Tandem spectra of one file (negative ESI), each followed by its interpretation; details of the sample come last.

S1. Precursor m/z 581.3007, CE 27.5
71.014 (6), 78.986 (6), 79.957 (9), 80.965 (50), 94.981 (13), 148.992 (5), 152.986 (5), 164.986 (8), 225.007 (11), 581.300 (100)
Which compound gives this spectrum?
Likely formula C27H50O11S ([M-H]-, ion C27H49O11S-). Likely class: Glycerolipids.
Peak formulas, by exact mass: 71.014 = C3H3O2-; 78.986 = CH3O2S-; 80.965 = HO3S-; 94.981 = CH3O3S-; 148.992 = C4H5O4S-; 152.986 = C3H5O5S-; 164.986 = C4H5O5S-; 225.007 = C6H9O7S-; 581.300 = C27H49O11S- precursor

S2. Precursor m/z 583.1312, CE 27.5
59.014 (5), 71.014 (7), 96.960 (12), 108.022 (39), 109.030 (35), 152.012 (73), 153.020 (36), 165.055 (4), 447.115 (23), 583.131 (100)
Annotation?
Likely formula C25H28O16 ([M-H]-, ion C25H27O16-).
Peak formulas, by exact mass: 59.014 = C2H3O2-; 71.014 = C3H3O2-; 108.022 = C6H4O2-•; 109.030 = C6H5O2-; 152.012 = C7H4O4-•; 153.020 = C7H5O4-; 165.055 = C9H9O3-; 447.115 = C18H23O13-; 583.131 = C25H27O16- precursor

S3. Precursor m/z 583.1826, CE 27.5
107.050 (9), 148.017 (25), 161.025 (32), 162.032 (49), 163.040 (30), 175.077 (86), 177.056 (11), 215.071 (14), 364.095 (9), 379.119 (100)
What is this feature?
Likely formula C30H32O12 ([M-H]-, ion C30H31O12-). Likely class: Isoflavonoids.
Peak formulas, by exact mass: 107.050 = C7H7O-; 161.025 = C9H5O3-; 162.032 = C9H6O3-•; 163.040 = C9H7O3-; 175.077 = C11H11O2-; 177.056 = C10H9O3-; 215.071 = C13H11O3-; 379.119 = C22H19O6-

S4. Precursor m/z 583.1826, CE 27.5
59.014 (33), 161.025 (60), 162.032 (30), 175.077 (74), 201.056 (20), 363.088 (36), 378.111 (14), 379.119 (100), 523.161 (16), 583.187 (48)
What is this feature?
The ion is C30H31O12-.
Peak formulas, by exact mass: 59.014 = C2H3O2-; 161.025 = C9H5O3-; 162.032 = C9H6O3-•; 175.077 = C11H11O2-; 201.056 = C12H9O3-; 363.088 = C21H15O6-; 378.111 = C22H18O6-•; 379.119 = C22H19O6-; 523.161 = C28H27O10- loss of C2H4O2; 583.187 = C30H31O12- precursor

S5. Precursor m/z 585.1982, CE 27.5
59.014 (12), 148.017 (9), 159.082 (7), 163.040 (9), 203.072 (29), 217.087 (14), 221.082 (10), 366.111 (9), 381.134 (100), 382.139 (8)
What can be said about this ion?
Best ion formula, uncertain: C30H33O12-.
Peak formulas, by exact mass: 59.014 = C2H3O2-; 159.082 = C11H11O-; 163.040 = C9H7O3-; 203.072 = C12H11O3-; 217.087 = C13H13O3-; 221.082 = C12H13O4-; 381.134 = C22H21O6-

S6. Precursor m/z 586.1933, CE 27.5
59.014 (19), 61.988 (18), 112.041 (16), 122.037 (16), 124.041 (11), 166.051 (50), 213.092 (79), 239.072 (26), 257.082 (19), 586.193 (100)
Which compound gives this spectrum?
Formula only (level 4): ion C29H32NO12-; adduct uncertain.
Peak formulas, by exact mass: 59.014 = C2H3O2-; 112.041 = C5H6NO2-; 122.037 = C7H6O2-•; 124.041 = C6H6NO2-; 166.051 = C8H8NO3-; 213.092 = C14H13O2-; 239.072 = C15H11O3-; 257.082 = C15H13O4-; 586.193 = C29H32NO12- precursor

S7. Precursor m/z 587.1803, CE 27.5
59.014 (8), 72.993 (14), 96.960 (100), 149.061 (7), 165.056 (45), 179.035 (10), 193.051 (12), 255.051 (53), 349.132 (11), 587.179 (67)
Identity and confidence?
Likely formula C26H36O13S ([M-H]-, ion C26H35O13S-).
Peak formulas, by exact mass: 59.014 = C2H3O2-; 72.993 = C2HO3-; 96.960 = HO4S-; 149.061 = C9H9O2-; 165.056 = C9H9O3-; 179.035 = C9H7O4-; 193.051 = C10H9O4-; 255.051 = C11H11O7-; 587.179 = C26H35O13S- precursor

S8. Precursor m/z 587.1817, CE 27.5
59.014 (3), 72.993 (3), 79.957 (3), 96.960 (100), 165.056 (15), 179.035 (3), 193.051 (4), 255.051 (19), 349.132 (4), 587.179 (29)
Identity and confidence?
Likely formula C26H36O13S ([M-H]-, ion C26H35O13S-).
Peak formulas, by exact mass: 96.960 = HO4S-; 165.056 = C9H9O3-; 255.051 = C11H11O7-; 587.179 = C26H35O13S- precursor

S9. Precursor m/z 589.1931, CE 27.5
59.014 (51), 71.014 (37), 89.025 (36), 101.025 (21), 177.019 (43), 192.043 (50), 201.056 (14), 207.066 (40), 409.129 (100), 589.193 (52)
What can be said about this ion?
Likely formula C29H34O13 ([M-H]-, ion C29H33O13-).
Structure candidates for C29H34O13 [M-H]-, most likely first: 0.15 Amorphigenol O-glucoside, COc1cc2c(cc1OC)C1C(=O)c3ccc4c(c3OC1CO2)CC(C(C)(CO)OC1OC(CO)C(O)C(O)C1O)O4; 0.12 CCOc1c(OC)cc(C2c3cc4c(cc3C(OC3OC(CO)C(O)C(O)C3O)C3COC(=O)C23)OCO4)cc1OC; 0.04 Cc1ccc(-c2cc(=O)c3c(O)c(C4OC(CO)C(O)C(O)C4OC4OC(CO)C(O)C(O)C4O)c(C)cc3o2)cc1; 0.69 not listed
Peak formulas, by exact mass: 59.014 = C2H3O2-; 71.014 = C3H3O2-; 89.025 = C3H5O3-; 101.025 = C4H5O3-; 177.019 = C9H5O4-; 192.043 = C10H8O4-•; 201.056 = C12H9O3-; 207.066 = C11H11O4-; 409.129 = C23H21O7-; 589.193 = C29H33O13- precursor

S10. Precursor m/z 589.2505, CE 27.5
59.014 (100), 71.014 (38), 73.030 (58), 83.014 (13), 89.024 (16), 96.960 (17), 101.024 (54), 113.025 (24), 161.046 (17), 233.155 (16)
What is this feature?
The ion is C27H41O14-.
Peak formulas, by exact mass: 59.014 = C2H3O2-; 71.014 = C3H3O2-; 73.030 = C3H5O2-; 83.014 = C4H3O2-; 89.024 = C3H5O3-; 101.024 = C4H5O3-; 113.025 = C5H5O3-; 161.046 = C6H9O5-; 233.155 = C15H21O2-

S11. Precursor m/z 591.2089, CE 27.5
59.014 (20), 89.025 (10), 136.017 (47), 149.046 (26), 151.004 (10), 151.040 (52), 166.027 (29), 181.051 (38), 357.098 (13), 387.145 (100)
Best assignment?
Likely formula C29H36O13 ([M-H]-, ion C29H35O13-). Likely class: Lignan glycosides.
Peak formulas, by exact mass: 59.014 = C2H3O2-; 89.025 = C3H5O3-; 136.017 = C7H4O3-•; 149.046 = C5H9O5-; 151.040 = C8H7O3-; 166.027 = C8H6O4-•; 181.051 = C9H9O4-; 357.098 = C19H17O7-; 387.145 = C21H23O7-

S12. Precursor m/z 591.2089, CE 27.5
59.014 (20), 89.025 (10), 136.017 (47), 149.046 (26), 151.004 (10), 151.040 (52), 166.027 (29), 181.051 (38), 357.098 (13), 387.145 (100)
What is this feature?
Likely formula C29H36O13 ([M-H]-, ion C29H35O13-). Likely class: Lignan glycosides.
Peak formulas, by exact mass: 59.014 = C2H3O2-; 89.025 = C3H5O3-; 136.017 = C7H4O3-•; 149.046 = C5H9O5-; 151.040 = C8H7O3-; 166.027 = C8H6O4-•; 181.051 = C9H9O4-; 357.098 = C19H17O7-; 387.145 = C21H23O7-

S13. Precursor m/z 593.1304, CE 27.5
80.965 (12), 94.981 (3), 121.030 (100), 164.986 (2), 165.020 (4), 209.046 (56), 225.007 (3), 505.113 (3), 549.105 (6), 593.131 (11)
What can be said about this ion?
Likely formula C30H26O13 ([M-H]-, ion C30H25O13-).
Structure candidates for C30H26O13 [M-H]-, most likely first: 0.29 O=C(O)c1ccc(C(=O)OCCOC(=O)c2ccc(C(=O)OCCOC(=O)c3ccc(C(=O)OCCO)cc3)cc2)cc1; 0.71 not listed
Peak formulas, by exact mass: 121.030 = C7H5O2-; 165.020 = C8H5O4-; 209.046 = C10H9O5-; 549.105 = C28H21O12- loss of C2H4O; 593.131 = C30H25O13- precursor

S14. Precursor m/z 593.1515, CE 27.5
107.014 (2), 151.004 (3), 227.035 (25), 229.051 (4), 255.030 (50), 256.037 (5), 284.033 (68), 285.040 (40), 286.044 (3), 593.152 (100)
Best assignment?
Neutral formula C27H30O15 ([M-H]-); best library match kaempferol-3-O-rutinoside, SMILES CC1OC(OCC2OC(Oc3c(-c4ccc(O)cc4)oc4cc(O)cc(O)c4c3=O)C(O)C(O)C2O)C(O)C(O)C1O. The spectrum does not separate it from Kaempferol-3-O-glucosyl(1-2)rhamnoside (CC1OC(Oc2c(-c3ccc(O)cc3)oc3cc(O)cc(O)c3c2=O)C(OC2OC(CO)C(O)C(O)C2O)C(O)C1O).
Peak formulas, by exact mass: 227.035 = C13H7O4-; 229.051 = C13H9O4-; 284.033 = C15H8O6-•; 285.040 = C15H9O6-; 593.152 = C27H29O15- precursor

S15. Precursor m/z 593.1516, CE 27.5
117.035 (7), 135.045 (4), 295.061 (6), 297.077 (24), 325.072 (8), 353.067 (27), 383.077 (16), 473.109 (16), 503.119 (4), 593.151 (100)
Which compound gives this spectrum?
Vicenin 2, C27H30O15, [M-H]-, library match (level 2). SMILES O=c1cc(-c2ccc(O)cc2)oc2c(C3OC(CO)C(O)C(O)C3O)c(O)c(C3OC(CO)C(O)C(O)C3O)c(O)c12. Class: Phenylpropanoids and polyketides / Flavonoids.
Peak formulas, by exact mass: 117.035 = C8H5O-; 135.045 = C8H7O2-; 295.061 = C17H11O5-; 297.077 = C17H13O5-; 325.072 = C18H13O6-; 353.067 = C19H13O7-; 383.077 = C20H15O8-; 473.109 = C23H21O11-; 503.119 = C24H23O12- loss of C3H6O3; 593.151 = C27H29O15- precursor

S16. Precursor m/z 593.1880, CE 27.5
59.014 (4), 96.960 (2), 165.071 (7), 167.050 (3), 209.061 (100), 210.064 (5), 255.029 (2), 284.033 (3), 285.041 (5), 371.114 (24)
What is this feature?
Likely formula C26H30O12 ([M+CH3COO]-, ion C28H33O14-).
Peak formulas, by exact mass: 59.014 = C2H3O2-; 165.071 = C13H9-; 209.061 = C14H9O2-; 285.041 = C15H9O6-; 371.114 = C20H19O7-

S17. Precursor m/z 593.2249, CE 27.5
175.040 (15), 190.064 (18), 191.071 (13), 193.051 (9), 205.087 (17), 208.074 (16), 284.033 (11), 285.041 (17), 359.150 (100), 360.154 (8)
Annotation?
Likely formula C29H38O13 ([M-H]-, ion C29H37O13-). Likely class: Lignan glycosides.
Peak formulas, by exact mass: 175.040 = C10H7O3-; 190.064 = C11H10O3-•; 191.071 = C11H11O3-; 193.051 = C10H9O4-; 205.087 = C12H13O3-; 208.074 = C11H12O4-•; 284.033 = C15H8O6-•; 285.041 = C15H9O6-; 359.150 = C20H23O6-

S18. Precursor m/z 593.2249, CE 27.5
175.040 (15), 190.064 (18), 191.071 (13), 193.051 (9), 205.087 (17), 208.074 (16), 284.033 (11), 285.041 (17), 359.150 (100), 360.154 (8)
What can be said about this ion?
Likely formula C29H38O13 ([M-H]-, ion C29H37O13-). Likely class: Lignan glycosides.
Peak formulas, by exact mass: 175.040 = C10H7O3-; 190.064 = C11H10O3-•; 191.071 = C11H11O3-; 193.051 = C10H9O4-; 205.087 = C12H13O3-; 208.074 = C11H12O4-•; 284.033 = C15H8O6-•; 285.041 = C15H9O6-; 359.150 = C20H23O6-

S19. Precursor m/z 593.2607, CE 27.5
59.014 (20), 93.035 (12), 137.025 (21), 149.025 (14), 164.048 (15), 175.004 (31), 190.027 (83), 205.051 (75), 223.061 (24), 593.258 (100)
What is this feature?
The ion is C30H41O12-.
Peak formulas, by exact mass: 59.014 = C2H3O2-; 93.035 = C6H5O-; 137.025 = C7H5O3-; 149.025 = C8H5O3-; 164.048 = C9H8O3-•; 190.027 = C10H6O4-•; 205.051 = C11H9O4-; 223.061 = C11H11O5-; 593.258 = C30H41O12- precursor

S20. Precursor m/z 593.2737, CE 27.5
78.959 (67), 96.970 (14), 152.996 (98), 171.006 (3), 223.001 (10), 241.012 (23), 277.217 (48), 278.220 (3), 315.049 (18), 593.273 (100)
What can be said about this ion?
lysophosphatidylinositol; LPI 18:3; C27H47O12P; [M-H]-.
Peak formulas, by exact mass: 78.959 = O3P-; 96.970 = H2O4P-; 152.996 = C3H6O5P-; 223.001 = C6H8O7P-; 241.012 = C6H10O8P-; 277.217 = C18H29O2-; 315.049 = C9H16O10P-; 593.273 = C27H46O12P- precursor

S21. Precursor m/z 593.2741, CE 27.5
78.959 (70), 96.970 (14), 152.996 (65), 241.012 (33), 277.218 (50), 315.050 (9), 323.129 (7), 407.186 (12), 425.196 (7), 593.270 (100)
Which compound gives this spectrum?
Lipid: LPI 18:3 (C27H47O12P, [M-H]-).
Peak formulas, by exact mass: 78.959 = O3P-; 96.970 = H2O4P-; 152.996 = C3H6O5P-; 241.012 = C6H10O8P-; 277.218 = C18H29O2-; 323.129 = C20H19O4-; 425.196 = C18H34O9P-; 593.270 = C27H46O12P- precursor

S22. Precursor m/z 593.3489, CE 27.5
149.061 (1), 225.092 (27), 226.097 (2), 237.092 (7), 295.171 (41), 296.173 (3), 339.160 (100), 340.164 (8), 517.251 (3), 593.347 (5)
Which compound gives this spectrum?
Likely formula C36H50O7 ([M-H]-, ion C36H49O7-).
Peak formulas, by exact mass: 225.092 = C15H13O2-; 237.092 = C16H13O2-; 295.171 = C20H23O2-; 339.160 = C21H23O4-; 593.347 = C36H49O7- precursor

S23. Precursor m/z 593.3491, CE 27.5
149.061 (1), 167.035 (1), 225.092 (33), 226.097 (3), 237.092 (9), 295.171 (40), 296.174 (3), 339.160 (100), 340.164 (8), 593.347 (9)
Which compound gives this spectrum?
Likely formula C36H50O7 ([M-H]-, ion C36H49O7-).
Peak formulas, by exact mass: 225.092 = C15H13O2-; 237.092 = C16H13O2-; 295.171 = C20H23O2-; 339.160 = C21H23O4-; 593.347 = C36H49O7- precursor

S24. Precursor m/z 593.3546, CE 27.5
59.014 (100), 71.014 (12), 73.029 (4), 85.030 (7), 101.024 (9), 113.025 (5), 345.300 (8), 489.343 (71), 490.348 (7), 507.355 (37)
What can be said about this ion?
Likely formula C29H54O12 ([M-H]-, ion C29H53O12-).
Peak formulas, by exact mass: 59.014 = C2H3O2-; 71.014 = C3H3O2-; 85.030 = C4H5O2-; 101.024 = C4H5O3-; 113.025 = C5H5O3-; 489.343 = C26H49O8-; 507.355 = C26H51O9- loss of C3H2O3

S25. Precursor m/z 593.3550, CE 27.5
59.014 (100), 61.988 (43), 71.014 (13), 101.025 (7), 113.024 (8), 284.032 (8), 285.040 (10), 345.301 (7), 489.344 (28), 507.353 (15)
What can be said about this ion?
The ion is C29H53O12-.
Peak formulas, by exact mass: 59.014 = C2H3O2-; 71.014 = C3H3O2-; 101.025 = C4H5O3-; 113.024 = C5H5O3-; 345.301 = C20H41O4-; 489.344 = C26H49O8-

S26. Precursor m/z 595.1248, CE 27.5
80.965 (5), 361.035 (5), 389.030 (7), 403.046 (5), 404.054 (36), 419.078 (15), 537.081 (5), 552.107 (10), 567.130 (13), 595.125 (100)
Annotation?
Likely formula C33H24O11 ([M-H]-, ion C33H23O11-).
Peak formulas, by exact mass: 404.054 = C22H12O8-•; 419.078 = C23H15O8-; 552.107 = C31H20O10-•; 567.130 = C32H23O10- loss of CO; 595.125 = C33H23O11- precursor

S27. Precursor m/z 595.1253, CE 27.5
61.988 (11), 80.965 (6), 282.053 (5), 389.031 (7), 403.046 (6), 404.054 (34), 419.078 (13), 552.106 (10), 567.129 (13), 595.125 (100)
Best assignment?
The ion is C33H23O11-.
Peak formulas, by exact mass: 282.053 = C16H10O5-•; 404.054 = C22H12O8-•; 419.078 = C23H15O8-; 552.106 = C31H20O10-•; 567.129 = C32H23O10- loss of CO; 595.125 = C33H23O11- precursor

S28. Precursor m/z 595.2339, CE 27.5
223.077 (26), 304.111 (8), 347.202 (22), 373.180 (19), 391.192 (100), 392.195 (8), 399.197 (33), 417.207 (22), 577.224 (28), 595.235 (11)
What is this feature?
The ion is C36H35O8-.
Peak formulas, by exact mass: 223.077 = C15H11O2-; 347.202 = C24H27O2-; 391.192 = C25H27O4-; 399.197 = C27H27O3-; 417.207 = C27H29O4-; 577.224 = C36H33O7- loss of H2O; 595.235 = C36H35O8- precursor

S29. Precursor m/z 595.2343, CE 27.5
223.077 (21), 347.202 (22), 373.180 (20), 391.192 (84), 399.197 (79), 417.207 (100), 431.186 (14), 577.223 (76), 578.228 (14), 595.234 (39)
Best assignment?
The ion is C36H35O8-.
Peak formulas, by exact mass: 223.077 = C15H11O2-; 347.202 = C24H27O2-; 391.192 = C25H27O4-; 399.197 = C27H27O3-; 417.207 = C27H29O4-; 431.186 = C27H27O5-; 577.223 = C36H33O7- loss of H2O; 595.234 = C36H35O8- precursor

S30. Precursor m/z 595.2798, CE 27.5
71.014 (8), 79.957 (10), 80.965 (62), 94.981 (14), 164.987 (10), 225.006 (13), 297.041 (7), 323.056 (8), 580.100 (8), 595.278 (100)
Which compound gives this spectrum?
Likely formula C27H48O12S ([M-H]-, ion C27H47O12S-). Likely class: Glycerolipids.
Peak formulas, by exact mass: 71.014 = C3H3O2-; 80.965 = HO3S-; 94.981 = CH3O3S-; 164.987 = C4H5O5S-; 297.041 = C16H9O6-; 595.278 = C27H47O12S- precursor

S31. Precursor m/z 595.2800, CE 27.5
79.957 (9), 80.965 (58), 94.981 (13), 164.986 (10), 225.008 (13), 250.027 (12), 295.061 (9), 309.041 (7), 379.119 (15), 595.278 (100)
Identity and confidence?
Likely formula C27H48O12S ([M-H]-, ion C27H47O12S-). Likely class: Glycerolipids.
Peak formulas, by exact mass: 80.965 = HO3S-; 94.981 = CH3O3S-; 164.986 = C4H5O5S-; 225.008 = C6H9O7S-; 295.061 = C17H11O5-; 595.278 = C27H47O12S- precursor

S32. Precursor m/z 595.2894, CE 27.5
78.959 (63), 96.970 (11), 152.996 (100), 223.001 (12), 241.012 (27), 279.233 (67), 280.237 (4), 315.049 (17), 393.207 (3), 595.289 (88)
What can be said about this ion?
Level 3: LPI 18:2 | C27H49O12P | [M-H]-.
Peak formulas, by exact mass: 78.959 = O3P-; 96.970 = H2O4P-; 152.996 = C3H6O5P-; 223.001 = C6H8O7P-; 241.012 = C6H10O8P-; 279.233 = C18H31O2-; 315.049 = C9H16O10P-; 595.289 = C27H48O12P- precursor

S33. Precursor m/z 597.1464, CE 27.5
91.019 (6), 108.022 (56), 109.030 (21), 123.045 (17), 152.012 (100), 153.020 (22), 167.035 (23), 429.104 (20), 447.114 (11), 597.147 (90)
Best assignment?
Likely formula C26H30O16 ([M-H]-, ion C26H29O16-). Likely class: Tannins.
Structure candidates for C26H30O16 [M-H]-, most likely first: 0.16 COc1cc(C(=O)OCC2(O)COC(OC3C(Oc4ccc(O)c(C(=O)O)c4)OC(CO)C(O)C3O)C2O)ccc1O (in silico); 0.84 not listed
Peak formulas, by exact mass: 108.022 = C6H4O2-•; 109.030 = C6H5O2-; 123.045 = C7H7O2-; 152.012 = C7H4O4-•; 153.020 = C7H5O4-; 167.035 = C8H7O4-; 429.104 = C18H21O12-; 447.114 = C18H23O13-; 597.147 = C26H29O16- precursor

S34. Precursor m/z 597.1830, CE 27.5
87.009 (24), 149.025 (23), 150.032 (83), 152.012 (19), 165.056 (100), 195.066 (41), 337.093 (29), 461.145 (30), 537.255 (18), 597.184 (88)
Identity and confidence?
The ion is C27H33O15-.
Peak formulas, by exact mass: 87.009 = C3H3O3-; 149.025 = C8H5O3-; 150.032 = C8H6O3-•; 152.012 = C7H4O4-•; 165.056 = C9H9O3-; 195.066 = C10H11O4-; 337.093 = C16H17O8-; 461.145 = C23H25O10-; 597.184 = C27H33O15- precursor

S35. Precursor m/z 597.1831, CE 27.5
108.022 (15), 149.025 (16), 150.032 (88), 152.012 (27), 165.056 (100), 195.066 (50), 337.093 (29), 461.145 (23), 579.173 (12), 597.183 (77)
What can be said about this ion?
Likely formula C27H34O15 ([M-H]-, ion C27H33O15-).
Peak formulas, by exact mass: 108.022 = C6H4O2-•; 149.025 = C8H5O3-; 150.032 = C8H6O3-•; 152.012 = C7H4O4-•; 165.056 = C9H9O3-; 195.066 = C10H11O4-; 337.093 = C16H17O8-; 461.145 = C23H25O10-; 579.173 = C27H31O14- loss of H2O; 597.183 = C27H33O15- precursor

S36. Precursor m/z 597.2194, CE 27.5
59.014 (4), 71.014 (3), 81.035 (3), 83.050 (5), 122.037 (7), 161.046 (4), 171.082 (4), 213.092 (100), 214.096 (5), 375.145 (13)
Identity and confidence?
Likely formula C26H34O12 ([M+CH3COO]-, ion C28H37O14-). Likely class: Stilbenes.
Structure candidates for C26H34O12 [M+CH3COO]-, most likely first: 0.20 OCC1OC(Oc2cc(CCc3ccccc3)cc(OC3OC(CO)C(O)C(O)C3O)c2)C(O)C(O)C1O (in silico); 0.04 OCC1OC(Oc2ccc(CCc3ccc(OC4OC(CO)C(O)C(O)C4O)cc3)cc2)C(O)C(O)C1O; 0.76 not listed
Peak formulas, by exact mass: 83.050 = C5H7O-; 161.046 = C6H9O5-; 213.092 = C14H13O2-; 375.145 = C20H23O7-

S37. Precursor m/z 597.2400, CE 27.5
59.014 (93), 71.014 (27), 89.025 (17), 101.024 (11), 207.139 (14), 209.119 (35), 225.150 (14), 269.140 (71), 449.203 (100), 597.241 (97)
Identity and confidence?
The ion is C25H41O16-.
Peak formulas, by exact mass: 59.014 = C2H3O2-; 71.014 = C3H3O2-; 89.025 = C3H5O3-; 101.024 = C4H5O3-; 207.139 = C13H19O2-; 209.119 = C12H17O3-; 225.150 = C13H21O3-; 269.140 = C14H21O5-; 449.203 = C20H33O11-; 597.241 = C25H41O16- precursor

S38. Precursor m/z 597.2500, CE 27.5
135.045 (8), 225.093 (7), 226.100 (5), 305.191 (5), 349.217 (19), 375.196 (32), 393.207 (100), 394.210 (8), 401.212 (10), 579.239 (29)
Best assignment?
Ion C36H37O8-; neutral C36H38O8, RDBE 18; structure open.
Peak formulas, by exact mass: 135.045 = C8H7O2-; 225.093 = C15H13O2-; 305.191 = C22H25O-; 349.217 = C24H29O2-; 375.196 = C25H27O3-; 393.207 = C25H29O4-; 401.212 = C27H29O3-; 579.239 = C36H35O7- loss of H2O

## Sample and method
Organism listed for the study: Amorpha fruticosa
Instrument: Q Exactive
Title: Reference metabolome of Amorpha fruticosa, several tissues, redundant spectra removed
